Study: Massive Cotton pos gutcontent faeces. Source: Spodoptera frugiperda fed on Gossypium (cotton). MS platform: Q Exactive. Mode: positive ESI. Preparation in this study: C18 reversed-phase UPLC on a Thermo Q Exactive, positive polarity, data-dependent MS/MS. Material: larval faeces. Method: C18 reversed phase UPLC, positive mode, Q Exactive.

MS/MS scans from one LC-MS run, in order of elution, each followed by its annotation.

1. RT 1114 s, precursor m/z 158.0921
strong (>30%): 87.056 [C3H7N2O+ (loss of C3H5NO)]
medium (5-30%): 59.061 [C2H7N2+ (loss of C4H5NO2)] 98.072 [C4H8N3+ (loss of C2H4O2)] 100.076 [C5H10NO+ (loss of CH2N2O)] 112.087 [C5H10N3+ (loss of CH2O2)] 116.082 [C4H10N3O+ (loss of C2H2O)] 140.082 [C6H10N3O+ (loss of H2O)] 141.102
weak (<5%): 60.045 70.066 71.061 [C3H7N2+ (loss of C3H5NO2)] 85.076 86.061 97.076 99.056 [C4H7N2O+ (loss of C2H5NO)] 99.092 100.040 110.072 112.051 116.046 124.087 158.092 [C6H12N3O2+ precursor]
Call: Ion formula C6H12N3O2+; adduct and structure open.

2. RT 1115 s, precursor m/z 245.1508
strong (>30%): 245.151 [C12H17N6+ precursor]
medium (5-30%): 109.076 [C6H9N2+] 110.072 [C5H8N3+] 112.087 [C5H10N3+] 122.071 [C6H8N3+] 134.071 [C7H8N3+] 136.087 [C7H10N3+] 149.082 [C7H9N4+ (loss of C5H8N2)] 151.098 [C7H11N4+ (loss of C5H6N2)] 161.082 [C8H9N4+ (loss of C4H8N2)] 162.103 [C9H12N3+ (loss of C3H5N3)] 163.097 [C8H11N4+ (loss of C4H6N2)] 180.981 190.109 [C9H12N5+ (loss of C3H5N)] 202.108 [C10H12N5+ (loss of C2H5N)] 203.104 [C9H11N6+ (loss of C3H6)] 203.129 203.997 204.088 204.124 218.140 [C11H16N5+ (loss of HCN)] 228.125 [C12H14N5+ (loss of NH3)]
Call: Ion formula C12H17N6+; adduct and structure open. Another ion of the same compound would help confirm this.

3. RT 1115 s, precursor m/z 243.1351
strong (>30%): 202.109 [C10H12N5+ (loss of C2H3N)] 243.135 [C12H15N6+ precursor]
medium (5-30%): 81.045 [C4H5N2+] 83.061 [C4H7N2+] 120.056 [C6H6N3+] 124.087 [C6H10N3+] 134.071 [C7H8N3+] 149.082 [C7H9N4+ (loss of C5H6N2)] 161.082 [C8H9N4+ (loss of C4H6N2)] 163.098 [C8H11N4+ (loss of C4H4N2)] 175.098 [C9H11N4+ (loss of C3H4N2)] 200.093 [C10H10N5+ (loss of C2H5N)] 201.113 [C11H13N4+ (loss of CH2N2)] 203.116 [C10H13N5+•] 216.124 [C11H14N5+ (loss of HCN)] 220.119 226.109 [C12H12N5+ (loss of NH3)]
weak (<5%): 97.076 [C5H9N2+] 136.087 [C7H10N3+] 162.090 178.960 188.093 [C9H10N5+ (loss of C3H5N)]
Call: Ion formula C12H15N6+; adduct and structure open. Another ion of the same compound would help confirm this.

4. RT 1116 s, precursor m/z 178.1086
strong (>30%): 136.087 [C7H10N3+ (loss of CH2N2)] 137.082 [C6H9N4+ (loss of C2H3N)] 178.109 [C8H12N5+ precursor]
medium (5-30%): 95.061 [C5H7N2+ (loss of C3H5N3)] 96.056 [C4H6N3+ (loss of C4H6N2)] 110.072 [C5H8N3+ (loss of C3H4N2)] 135.067 [C6H7N4+ (loss of C2H5N)] 136.075 [C6H8N4+•] 151.098 [C7H11N4+ (loss of HCN)] 161.082 [C8H9N4+ (loss of NH3)]
weak (<5%): 59.061 [C2H7N2+] 68.050 [C4H6N+] 81.045 [C4H5N2+ (loss of C4H7N3)] 83.061 [C4H7N2+ (loss of C4H5N3)] 84.056 [C3H6N3+ (loss of C5H6N2)] 108.056 [C5H6N3+ (loss of C3H6N2)] 109.076 [C6H9N2+ (loss of C2H3N3)] 111.079 112.087 [C5H10N3+ (loss of C3H2N2)] 120.056 [C6H6N3+ (loss of C2H6N2)] 138.090 154.097
Call: Ion formula C8H12N5+; adduct and structure open.

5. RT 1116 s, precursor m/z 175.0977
strong (>30%): 134.071 [C7H8N3+ (loss of C2H3N)] 175.098 [C9H11N4+ precursor]
medium (5-30%): 83.061 [C4H7N2+ (loss of C5H4N2)] 93.045 [C5H5N2+ (loss of C4H6N2)] 107.061 [C6H7N2+ (loss of C3H4N2)] 135.079 [C7H9N3+•] 148.087 [C8H10N3+ (loss of HCN)] 158.071 [C9H8N3+ (loss of NH3)]
weak (<5%): 66.035 [C4H4N+] 68.050 [C4H6N+] 95.061 [C5H7N2+ (loss of C4H4N2)] 108.056 [C5H6N3+ (loss of C4H5N)] 108.069 109.076 [C6H9N2+ (loss of C3H2N2)] 121.076 [C7H9N2+ (loss of C2H2N2)] 122.071 [C6H8N3+ (loss of C3H3N)] 123.080 131.061 132.056 [C7H6N3+ (loss of C2H5N)] 133.076 [C8H9N2+ (loss of CH2N2)] 146.071 157.043
Call: Ion formula C9H11N4+; adduct and structure open.

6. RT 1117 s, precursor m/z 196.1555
strong (>30%): 112.087 [C5H10N3+ (loss of C4H8N2)] 114.103 [C5H12N3+ (loss of C4H6N2)] 138.103 [C7H12N3+ (loss of C2H6N2)] 153.114 [C7H13N4+ (loss of C2H5N)] 155.129 [C7H15N4+ (loss of C2H3N)] 179.129 [C9H15N4+ (loss of NH3)] 196.155 [C9H18N5+ precursor]
medium (5-30%): 59.061 [C2H7N2+] 70.066 [C4H8N+] 72.081 [C4H10N+] 85.077 [C4H9N2+] 97.076 [C5H9N2+ (loss of C4H9N3)] 110.072 [C5H8N3+ (loss of C4H10N2)] 111.092 [C6H11N2+ (loss of C3H7N3)] 113.108 [C6H13N2+ (loss of C3H5N3)] 113.964 124.087 [C6H10N3+ (loss of C3H8N2)] 136.087 [C7H10N3+ (loss of C2H8N2)] 137.082 [C6H9N4+ (loss of C3H9N)] 139.098 [C6H11N4+ (loss of C3H7N)] 150.103 [C8H12N3+ (loss of CH6N2)] 154.134 [C8H16N3+ (loss of CH2N2)]
Call: Ion formula probably C9H18N5+.

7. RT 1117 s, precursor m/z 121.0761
strong (>30%): 81.045 [C4H5N2+ (loss of C3H4)] 121.076 [C7H9N2+ precursor]
medium (5-30%): 80.050 [C5H6N+ (loss of C2H3N)] 94.066 [C6H8N+ (loss of HCN)]
weak (<5%): 53.039 68.050 80.008 80.037 93.045 94.040 104.050 106.040 106.053
Call: Ion formula C7H9N2+; adduct and structure open.

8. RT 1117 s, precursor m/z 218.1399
strong (>30%): 176.093 [C8H10N5+ (loss of C3H6)] 218.140 [C11H16N5+ precursor]
medium (5-30%): 95.061 [C5H7N2+] 109.076 [C6H9N2+] 110.072 [C5H8N3+] 122.072 [C6H8N3+ (loss of C5H8N2)] 134.072 [C7H8N3+ (loss of C4H8N2)] 135.066 [C6H7N4+ (loss of C5H9N)] 136.087 [C7H10N3+ (loss of C4H6N2)] 149.082 [C7H9N4+ (loss of C4H7N)] 159.067 [C8H7N4+ (loss of C3H9N)] 161.082 [C8H9N4+ (loss of C3H7N)] 163.098 [C8H11N4+ (loss of C3H5N)] 175.098 [C9H11N4+ (loss of C2H5N)] 176.101 176.118 [C10H14N3+ (loss of CH2N2)] 177.077 177.114 178.104 180.077 191.093 201.114 [C11H13N4+ (loss of NH3)]
Call: Ion formula C11H16N5+; adduct and structure open. Another ion of the same compound would help confirm this.

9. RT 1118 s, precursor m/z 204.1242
strong (>30%): 163.098 [C8H11N4+ (loss of C2H3N)] 204.124 [C10H14N5+ precursor]
medium (5-30%): 81.045 [C4H5N2+] 95.061 [C5H7N2+] 110.072 [C5H8N3+ (loss of C5H6N2)] 121.076 [C7H9N2+ (loss of C3H5N3)] 122.072 [C6H8N3+ (loss of C4H6N2)] 124.087 [C6H10N3+ (loss of C4H4N2)] 136.087 [C7H10N3+ (loss of C3H4N2)] 161.082 [C8H9N4+ (loss of C2H5N)] 162.077 [C7H8N5+ (loss of C3H6)] 162.102 [C9H12N3+ (loss of CH2N2)] 164.106 [C8H12N4+•] 177.114 187.098 [C10H11N4+ (loss of NH3)]
weak (<5%): 83.061 [C4H7N2+] 97.076 [C5H9N2+] 120.056 [C6H6N3+ (loss of C4H8N2)] 135.067 [C6H7N4+ (loss of C4H7N)] 146.071 [C8H8N3+ (loss of C2H6N2)] 149.082 [C7H9N4+ (loss of C3H5N)] 163.061
Call: Ion formula C10H14N5+; adduct and structure open.

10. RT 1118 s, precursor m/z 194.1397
strong (>30%): 112.087 [C5H10N3+ (loss of C4H6N2)] 136.087 [C7H10N3+ (loss of C2H6N2)] 151.098 [C7H11N4+ (loss of C2H5N)] 153.114 [C7H13N4+ (loss of C2H3N)] 194.140 [C9H16N5+ precursor]
medium (5-30%): 56.050 [C3H6N+] 59.061 [C2H7N2+] 70.066 [C4H8N+] 83.061 [C4H7N2+] 84.045 85.077 [C4H9N2+] 109.076 [C6H9N2+ (loss of C3H7N3)] 110.072 [C5H8N3+ (loss of C4H8N2)] 111.080 111.092 [C6H11N2+ (loss of C3H5N3)] 114.103 [C5H12N3+ (loss of C4H4N2)] 124.087 [C6H10N3+ (loss of C3H6N2)] 152.093 [C6H10N5+ (loss of C3H6)] 152.106 [C7H12N4+•] 152.118 [C8H14N3+ (loss of CH2N2)] 153.077 177.114
Call: Ion formula C9H16N5+; adduct and structure open.

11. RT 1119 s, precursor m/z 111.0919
strong (>30%): 111.092 [C6H11N2+ precursor]
medium (5-30%): 70.066 [C4H8N+ (loss of C2H3N)]
weak (<5%): 56.050 [C3H6N+ (loss of C3H5N)] 68.050 [C4H6N+ (loss of C2H5N)] 69.045 [C3H5N2+ (loss of C3H6)] 69.053 78.999 83.061 [C4H7N2+ (loss of C2H4)] 84.081 [C5H10N+ (loss of HCN)] 88.005 90.008 94.066 [C6H8N+ (loss of NH3)] 96.056
Call: Ion formula C6H11N2+; adduct and structure open.

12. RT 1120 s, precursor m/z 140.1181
strong (>30%): 98.072 [C4H8N3+ (loss of C3H6)] 122.072
medium (5-30%): 99.056 140.118 [C7H14N3+ precursor]
weak (<5%): 56.050 57.045 [C2H5N2+ (loss of C5H9N)] 58.029 71.061 81.045 95.061 97.077 99.092 108.069 116.972 123.056 123.092
Call: Ion formula C7H14N3+; adduct and structure open.

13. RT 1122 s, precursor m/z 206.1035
strong (>30%): 122.072 [C6H8N3+ (loss of C3H4N2O)] 164.093 [C7H10N5+ (loss of C2H2O)] 165.114 189.113 206.103 [C9H12N5O+ precursor]
medium (5-30%): 83.061 [C4H7N2+] 95.061 [C5H7N2+] 97.076 [C5H9N2+] 98.072 [C4H8N3+] 109.076 [C6H9N2+ (loss of C3H3N3O)] 110.072 [C5H8N3+ (loss of C4H4N2O)] 112.087 [C5H10N3+ (loss of C4H2N2O)] 123.066 [C5H7N4+ (loss of C4H5NO)] 123.092 [C7H11N2+ (loss of C2HN3O)] 124.087 [C6H10N3+ (loss of C3H2N2O)] 136.087 [C7H10N3+ (loss of C2H2N2O)] 137.095 [C7H11N3+•] 138.103 [C7H12N3+ (loss of C2N2O)] 148.087 [C8H10N3+ (loss of CH2N2O)] 163.098 [C8H11N4+ (loss of HNCO)] 164.118 165.077 [C7H9N4O+ (loss of C2H3N)]
Call: Ion formula C9H12N5O+; adduct and structure open. Another ion of the same compound would help confirm this.

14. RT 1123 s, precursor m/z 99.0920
strong (>30%): 56.050 [C3H6N+ (loss of C2H5N)] 58.066 [C3H8N+ (loss of C2H3N)] 72.045 82.066 [C5H8N+ (loss of NH3)] 99.092 [C5H11N2+ precursor]
medium (5-30%): 55.055 [C4H7+ (loss of CH4N2)] 57.045 [C2H5N2+ (loss of C3H6)] 58.029 71.061 [C3H7N2+ (loss of C2H4)] 81.045 82.029
weak (<5%): 50.958 69.045 [C3H5N2+ (loss of C2H6)] 70.066
Call: Ion formula C5H11N2+; adduct and structure open.

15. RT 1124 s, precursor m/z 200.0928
strong (>30%): 118.040 [C6H4N3+ (loss of C4H6N2)] 159.067 [C8H7N4+ (loss of C2H3N)] 160.074 [C8H8N4+•] 200.093 [C10H10N5+ precursor]
medium (5-30%): 66.034 [C4H4N+] 122.071 [C6H8N3+ (loss of C4H2N2)] 132.056 [C7H6N3+ (loss of C3H4N2)] 133.064 136.051 173.082 [C9H9N4+ (loss of HCN)]
weak (<5%): 70.066 81.097 101.071 109.040 111.055 120.056 [C6H6N3+ (loss of C4H4N2)] 154.098 154.117 158.071 [C9H8N3+ (loss of CH2N2)] 177.008 183.066 [C10H7N4+ (loss of NH3)] 191.944
Call: Ion formula C10H10N5+; adduct and structure open.

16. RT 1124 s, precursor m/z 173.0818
strong (>30%): 173.082 [C9H9N4+ precursor]
medium (5-30%): 91.030 [C5H3N2+ (loss of C4H6N2)] 132.056 [C7H6N3+ (loss of C2H3N)] 133.064 [C7H7N3+•] 146.071 [C8H8N3+ (loss of HCN)]
weak (<5%): 88.017 105.045 [C6H5N2+ (loss of C3H4N2)] 112.087 118.928 119.061 [C7H7N2+ (loss of C2H2N2)] 127.106 150.066 156.113
Call: Ion formula C9H9N4+; adduct and structure open.

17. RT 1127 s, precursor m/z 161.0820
strong (>30%): 120.056 [C6H6N3+ (loss of C2H3N)] 161.082 [C8H9N4+ precursor]
medium (5-30%): 93.045 [C5H5N2+ (loss of C3H4N2)] 121.064 [C6H7N3+•] 134.071 [C7H8N3+ (loss of HCN)] 138.066
weak (<5%): 67.030 68.050 79.030 [C4H3N2+ (loss of C4H6N2)] 81.045 [C4H5N2+ (loss of C4H4N2)] 82.053 83.061 95.061 [C5H7N2+ (loss of C3H2N2)] 96.069 107.061 119.061 [C7H7N2+ (loss of CH2N2)] 144.056
Call: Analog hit: a known compound | CCc1noc(C2CN=CNC2)n1 | [M+H-H2O]+ | delta -2.0157 | -H2. That gives C8H9N4+. The formula is firmer than the structure.

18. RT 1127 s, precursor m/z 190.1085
strong (>30%): 149.082 [C7H9N4+ (loss of C2H3N)] 150.090 [C7H10N4+•] 190.109 [C9H12N5+ precursor]
medium (5-30%): 107.061 [C6H7N2+ (loss of C3H5N3)] 108.056 [C5H6N3+ (loss of C4H6N2)] 110.072 [C5H8N3+ (loss of C4H4N2)] 111.079 122.071 [C6H8N3+ (loss of C3H4N2)] 124.087 [C6H10N3+ (loss of C3H2N2)] 147.067 [C7H7N4+ (loss of C2H5N)] 148.087 [C8H10N3+ (loss of CH2N2)] 163.098 [C8H11N4+ (loss of HCN)] 167.055 173.082 [C9H9N4+ (loss of NH3)]
weak (<5%): 67.030 [C3H3N2+] 80.050 [C5H6N+] 81.045 [C4H5N2+] 83.061 [C4H7N2+] 132.056 [C7H6N3+ (loss of C2H6N2)] 136.087 [C7H10N3+ (loss of C2H2N2)] 148.075 149.045
Call: Ion formula C9H12N5+; adduct and structure open.

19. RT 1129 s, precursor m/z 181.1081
strong (>30%): 116.972 122.071 [C6H8N3+ (loss of C2H5NO)] 139.074 [C6H9N3O+•] 139.098 [C6H11N4+ (loss of C2H2O)] 139.988 164.118 181.108 [C8H13N4O+ precursor]
medium (5-30%): 70.066 [C4H8N+] 71.061 [C3H7N2+] 97.064 97.076 [C5H9N2+ (loss of C3H4N2O)] 98.072 [C4H8N3+ (loss of C4H5NO)] 99.056 [C4H7N2O+ (loss of C4H6N2)] 110.072 [C5H8N3+ (loss of C3H5NO)] 112.087 [C5H10N3+ (loss of C3H3NO)] 123.092 [C7H11N2+ (loss of CH2N2O)] 138.103 [C7H12N3+ (loss of HNCO)] 139.061 [C5H7N4O+ (loss of C3H6)] 140.082 [C6H10N3O+ (loss of C2H3N)] 151.098 [C7H11N4+ (loss of CH2O)] 163.098 [C8H11N4+ (loss of H2O)] 164.082 [C8H10N3O+ (loss of NH3)]
Call: Ion formula C8H13N4O+; adduct and structure open. Another ion of the same compound would help confirm this.

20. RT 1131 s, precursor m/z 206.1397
strong (>30%): 122.071 [C6H8N3+ (loss of C4H8N2)] 164.093 [C7H10N5+ (loss of C3H6)] 189.113 [C10H13N4+ (loss of NH3)] 206.140 [C10H16N5+ precursor]
medium (5-30%): 83.061 [C4H7N2+] 95.061 [C5H7N2+] 98.071 [C4H8N3+] 110.072 [C5H8N3+ (loss of C5H8N2)] 112.087 [C5H10N3+ (loss of C5H6N2)] 123.067 [C5H7N4+ (loss of C5H9N)] 123.092 [C7H11N2+ (loss of C3H5N3)] 124.087 [C6H10N3+ (loss of C4H6N2)] 136.087 [C7H10N3+ (loss of C3H6N2)] 137.082 [C6H9N4+ (loss of C4H7N)] 137.095 138.102 [C7H12N3+ (loss of C3H4N2)] 148.087 [C8H10N3+ (loss of C2H6N2)] 151.098 [C7H11N4+ (loss of C3H5N)] 163.098 [C8H11N4+ (loss of C2H5N)] 164.118 [C9H14N3+ (loss of CH2N2)] 165.077 165.113 [C8H13N4+ (loss of C2H3N)]
Call: Ion formula probably C10H16N5+.

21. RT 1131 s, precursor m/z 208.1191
strong (>30%): 112.087 [C5H10N3+ (loss of C4H4N2O)] 150.103 [C8H12N3+ (loss of CH2N2O)] 165.114 [C8H13N4+ (loss of HNCO)] 166.109 [C7H12N5+ (loss of C2H2O)] 191.129 208.119 [C9H14N5O+ precursor]
medium (5-30%): 70.066 [C4H8N+] 83.061 [C4H7N2+] 84.056 [C3H6N3+] 85.076 [C4H9N2+] 97.076 [C5H9N2+] 98.072 [C4H8N3+] 110.072 [C5H8N3+ (loss of C4H6N2O)] 111.092 [C6H11N2+ (loss of C3H3N3O)] 122.071 [C6H8N3+ (loss of C3H6N2O)] 124.087 [C6H10N3+ (loss of C3H4N2O)] 125.082 [C5H9N4+ (loss of C4H5NO)] 137.082 [C6H9N4+ (loss of C3H5NO)] 149.082 [C7H9N4+ (loss of C2H5NO)] 167.092 [C7H11N4O+ (loss of C2H3N)] 167.129 191.093 [C9H11N4O+ (loss of NH3)]
Call: Ion formula probably C9H14N5O+.

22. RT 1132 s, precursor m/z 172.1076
strong (>30%): 126.103 [C6H12N3+ (loss of CH2O2)]
medium (5-30%): 56.050 [C3H6N+] 59.061 [C2H7N2+] 70.066 [C4H8N+] 83.061 [C4H7N2+ (loss of C3H7NO2)] 85.040 [C3H5N2O+ (loss of C4H9NO)] 85.077 [C4H9N2+ (loss of C3H5NO2)] 87.056 [C3H7N2O+ (loss of C4H7NO)] 98.072 [C4H8N3+ (loss of C3H6O2)] 100.051 [C3H6N3O+ (loss of C4H8O)] 101.071 [C4H9N2O+ (loss of C3H5NO)] 109.076 [C6H9N2+ (loss of CH5NO2)] 111.092 [C6H11N2+ (loss of CH3NO2)] 112.087 [C5H10N3+ (loss of C2H4O2)] 113.071 [C5H9N2O+ (loss of C2H5NO)] 114.091 [C6H12NO+ (loss of CH2N2O)] 126.066 [C5H8N3O+ (loss of C2H6O)] 130.061 [C4H8N3O2+ (loss of C3H6)] 145.051 172.108 [C7H14N3O2+ precursor]
weak (<5%): 68.050 [C4H6N+] 127.087 [C6H11N2O+ (loss of CH3NO)]
Call: Ion formula C7H14N3O2+; adduct and structure open.

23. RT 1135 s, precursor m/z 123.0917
strong (>30%): 82.053 123.092 [C7H11N2+ precursor]
medium (5-30%): 54.035 [C3H4N+ (loss of C4H7N)] 68.050 [C4H6N+ (loss of C3H5N)] 80.050 [C5H6N+ (loss of C2H5N)] 81.045 [C4H5N2+ (loss of C3H6)] 82.040 82.049 82.066 [C5H8N+ (loss of C2H3N)] 83.056 95.061 [C5H7N2+ (loss of C2H4)] 96.056 96.064 96.081 [C6H10N+ (loss of HCN)]
weak (<5%): 55.030 [C2H3N2+ (loss of C5H8)] 69.045 [C3H5N2+ (loss of C4H6)] 82.029 83.061 [C4H7N2+ (loss of C3H4)] 96.045 96.068 106.065 [C7H8N+ (loss of NH3)] 108.056
Call: Ion formula C7H11N2+; adduct and structure open.

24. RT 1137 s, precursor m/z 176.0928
strong (>30%): 82.053 135.067 [C6H7N4+ (loss of C2H3N)] 135.079 [C7H9N3+•] 176.093 [C8H10N5+ precursor]
medium (5-30%): 93.045 [C5H5N2+ (loss of C3H5N3)] 94.040 [C4H4N3+ (loss of C4H6N2)] 94.053 [C5H6N2+•] 95.061 [C5H7N2+ (loss of C3H3N3)] 108.056 [C5H6N3+ (loss of C3H4N2)] 120.056 [C6H6N3+ (loss of C2H4N2)] 134.071 [C7H8N3+ (loss of CH2N2)] 136.074 [C6H8N4+•] 149.082 [C7H9N4+ (loss of HCN)] 159.067 [C8H7N4+ (loss of NH3)] 161.082
weak (<5%): 67.030 [C3H3N2+] 81.045 [C4H5N2+ (loss of C4H5N3)] 83.061 [C4H7N2+ (loss of C4H3N3)] 96.069 108.068 122.071 [C6H8N3+ (loss of C2H2N2)] 148.087
Call: Ion formula C8H10N5+; adduct and structure open. May be an in-source fragment.

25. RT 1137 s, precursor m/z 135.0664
strong (>30%): 135.067 [C6H7N4+ precursor]
medium (5-30%): 67.030 [C3H3N2+ (loss of C3H4N2)] 93.045 [C5H5N2+ (loss of CH2N2)] 94.053 [C5H6N2+•] 95.061 [C5H7N2+ (loss of CN2)] 108.056 [C5H6N3+ (loss of HCN)] 108.069
weak (<5%): 50.063 54.035 [C3H4N+ (loss of C3H3N3)] 61.985 67.042 81.045 [C4H5N2+ (loss of C2H2N2)] 82.053 82.925 84.032 94.040 [C4H4N3+ (loss of C2H3N)] 96.039 107.061 109.076 120.056 122.019 126.066
Call: Ion formula C6H7N4+; adduct and structure open.
